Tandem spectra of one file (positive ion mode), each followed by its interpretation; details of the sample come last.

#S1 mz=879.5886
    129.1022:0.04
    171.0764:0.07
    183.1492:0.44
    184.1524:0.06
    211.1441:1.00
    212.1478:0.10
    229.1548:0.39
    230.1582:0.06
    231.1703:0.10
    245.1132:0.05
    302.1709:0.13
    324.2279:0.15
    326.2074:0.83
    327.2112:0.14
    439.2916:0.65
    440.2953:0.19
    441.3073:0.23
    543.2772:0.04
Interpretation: Unknown. tR 2.9 min.

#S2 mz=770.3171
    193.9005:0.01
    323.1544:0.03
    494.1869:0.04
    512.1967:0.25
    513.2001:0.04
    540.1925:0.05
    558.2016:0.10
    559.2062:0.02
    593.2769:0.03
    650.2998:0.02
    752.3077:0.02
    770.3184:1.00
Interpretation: Unassigned. tR 5.5 min.

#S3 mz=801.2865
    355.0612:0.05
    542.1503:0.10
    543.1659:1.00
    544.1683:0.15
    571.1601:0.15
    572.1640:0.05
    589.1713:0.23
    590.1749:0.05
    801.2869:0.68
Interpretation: No annotation. tR 6.0 min.

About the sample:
Species: Mycobacterium sp. OK887
Acquired on: Q Exactive
Strain: Mycobacterium sp. OK887
Material: culture supernatant
Extract: methanol-water (1:1)
Method: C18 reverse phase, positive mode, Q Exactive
Medium: R2A
Project: Populus trees 153 microbial isolates
